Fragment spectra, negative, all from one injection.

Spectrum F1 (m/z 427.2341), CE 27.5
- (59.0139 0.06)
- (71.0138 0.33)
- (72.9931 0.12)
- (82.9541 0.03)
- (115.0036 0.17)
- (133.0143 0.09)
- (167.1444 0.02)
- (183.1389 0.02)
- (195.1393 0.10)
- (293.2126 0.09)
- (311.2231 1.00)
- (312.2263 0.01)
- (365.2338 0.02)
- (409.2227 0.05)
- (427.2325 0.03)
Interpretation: Ion C22H35O8-, likely [M-H]- of C22H36O8; structure open.
Peak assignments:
- m/z 59.0139 C2H3O2-
- m/z 71.0138 C3H3O2-
- m/z 72.9931 C2HO3-
- m/z 115.0036 C4H3O4-
- m/z 133.0143 C4H5O5-
- m/z 195.1393 C12H19O2-
- m/z 293.2126 C18H29O3-
- m/z 311.2231 C18H31O4-
- m/z 409.2227 C22H33O7- loss of H2O
- m/z 427.2325 C22H35O8- precursor

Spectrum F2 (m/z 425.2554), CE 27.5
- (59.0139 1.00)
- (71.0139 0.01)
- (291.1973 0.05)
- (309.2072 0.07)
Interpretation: Composition C23H37O7-; not identified further.
Peak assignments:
- m/z 59.0139 C2H3O2-
- m/z 309.2072 C18H29O4-

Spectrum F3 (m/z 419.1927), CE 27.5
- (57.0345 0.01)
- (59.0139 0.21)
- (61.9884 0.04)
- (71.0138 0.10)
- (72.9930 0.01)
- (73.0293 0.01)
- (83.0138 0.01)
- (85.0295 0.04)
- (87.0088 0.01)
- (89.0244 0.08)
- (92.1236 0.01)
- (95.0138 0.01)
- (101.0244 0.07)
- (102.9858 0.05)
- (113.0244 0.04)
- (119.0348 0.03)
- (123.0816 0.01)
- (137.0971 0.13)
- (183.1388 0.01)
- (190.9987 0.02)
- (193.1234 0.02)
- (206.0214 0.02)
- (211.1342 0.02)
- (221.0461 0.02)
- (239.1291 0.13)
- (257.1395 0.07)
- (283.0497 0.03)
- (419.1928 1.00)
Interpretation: Composition C19H31O10-; not identified further.
Peak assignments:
- m/z 57.0345 C3H5O-
- m/z 59.0139 C2H3O2-
- m/z 71.0138 C3H3O2-
- m/z 83.0138 C4H3O2-
- m/z 85.0295 C4H5O2-
- m/z 87.0088 C3H3O3-
- m/z 89.0244 C3H5O3-
- m/z 101.0244 C4H5O3-
- m/z 113.0244 C5H5O3-
- m/z 119.0348 C4H7O4-
- m/z 137.0971 C9H13O-
- m/z 193.1234 C12H17O2-
- m/z 206.0214 C10H6O5-•
- m/z 211.1342 C12H19O3-
- m/z 221.0461 C11H9O5-
- m/z 239.1291 C13H19O4-
- m/z 257.1395 C13H21O5-
- m/z 419.1928 C19H31O10- precursor

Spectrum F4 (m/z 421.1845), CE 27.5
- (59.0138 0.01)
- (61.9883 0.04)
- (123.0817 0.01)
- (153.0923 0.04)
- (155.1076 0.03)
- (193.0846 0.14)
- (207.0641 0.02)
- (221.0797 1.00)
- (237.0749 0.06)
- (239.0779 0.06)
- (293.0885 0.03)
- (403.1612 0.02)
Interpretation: No confident match or formula.

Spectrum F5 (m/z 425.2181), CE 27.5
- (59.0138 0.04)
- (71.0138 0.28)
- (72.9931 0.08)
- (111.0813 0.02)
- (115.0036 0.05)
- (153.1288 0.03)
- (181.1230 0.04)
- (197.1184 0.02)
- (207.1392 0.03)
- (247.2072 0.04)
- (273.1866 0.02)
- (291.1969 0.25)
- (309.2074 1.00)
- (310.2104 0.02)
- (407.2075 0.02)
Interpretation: Ion C22H33O8-, likely [M-H]- of C22H34O8; structure open.
Peak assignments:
- m/z 71.0138 C3H3O2-
- m/z 72.9931 C2HO3-
- m/z 115.0036 C4H3O4-
- m/z 291.1969 C18H27O3-
- m/z 309.2074 C18H29O4-

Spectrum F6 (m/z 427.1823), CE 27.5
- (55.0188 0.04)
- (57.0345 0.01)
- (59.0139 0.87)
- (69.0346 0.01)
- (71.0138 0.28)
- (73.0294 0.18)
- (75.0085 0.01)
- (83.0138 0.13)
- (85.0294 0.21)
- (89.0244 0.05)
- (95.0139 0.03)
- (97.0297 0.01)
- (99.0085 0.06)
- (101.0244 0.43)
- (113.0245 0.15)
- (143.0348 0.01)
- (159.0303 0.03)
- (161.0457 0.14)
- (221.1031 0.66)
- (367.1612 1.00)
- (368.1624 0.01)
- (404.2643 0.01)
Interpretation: Ion C17H31O12-, likely [M+CH3COO]- of C15H28O10; structure open.
Ranked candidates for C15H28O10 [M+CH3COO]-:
- CC(C)OC1OC(COC2OC(C)C(O)C(O)C2O)C(O)C(O)C1O, p=38%
- CCCOC1OC(COC2OC(C)C(O)C(O)C2O)C(O)C(O)C1O (in silico), p=6%
- other, p=56%
Peak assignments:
- m/z 59.0139 C2H3O2-
- m/z 71.0138 C3H3O2-
- m/z 73.0294 C3H5O2-
- m/z 83.0138 C4H3O2-
- m/z 85.0294 C4H5O2-
- m/z 89.0244 C3H5O3-
- m/z 99.0085 C4H3O3-
- m/z 101.0244 C4H5O3-
- m/z 113.0245 C5H5O3-
- m/z 161.0457 C6H9O5-
- m/z 221.1031 C9H17O6-
- m/z 367.1612 C15H27O10- loss of C2H4O2

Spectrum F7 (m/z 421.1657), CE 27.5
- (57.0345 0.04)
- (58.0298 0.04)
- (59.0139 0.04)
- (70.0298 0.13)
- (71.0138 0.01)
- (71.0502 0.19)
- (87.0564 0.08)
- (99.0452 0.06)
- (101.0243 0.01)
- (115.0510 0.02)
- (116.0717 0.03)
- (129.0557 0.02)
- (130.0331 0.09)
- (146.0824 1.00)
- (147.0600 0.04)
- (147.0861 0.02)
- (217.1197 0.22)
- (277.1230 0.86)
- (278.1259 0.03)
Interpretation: Ion C17H29N2O8S-, likely [M-H]- of C17H30N2O8S; structure open.
Ranked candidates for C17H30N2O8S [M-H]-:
- COC(=O)CC(SCCNC(=O)CCNC(=O)C(O)C(C)(C)CO)C(=O)OC, p=8%
- CC(C)(CO)C(O)C(=O)NCCC(=O)NCCSC(=O)CC(O)CCC(=O)O, p=4%
- other, p=88%
Peak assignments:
- m/z 70.0298 C3H4NO-
- m/z 71.0502 C4H7O-
- m/z 87.0564 C3H7N2O-
- m/z 99.0452 C5H7O2-
- m/z 130.0331 C5H8NOS-
- m/z 146.0824 C6H12NO3-
- m/z 147.0600 C5H11N2OS-
- m/z 217.1197 C9H17N2O4-
- m/z 277.1230 C11H21N2O4S-

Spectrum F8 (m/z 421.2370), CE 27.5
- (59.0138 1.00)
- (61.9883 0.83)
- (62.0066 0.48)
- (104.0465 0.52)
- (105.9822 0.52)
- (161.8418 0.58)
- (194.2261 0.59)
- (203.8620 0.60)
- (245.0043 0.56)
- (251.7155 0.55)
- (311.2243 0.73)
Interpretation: Unassigned.

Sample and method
Study organism: Manihot esculenta
MS platform: Q Exactive
Project: Reference metabolome of Manihot esculenta, several tissues, redundant spectra removed
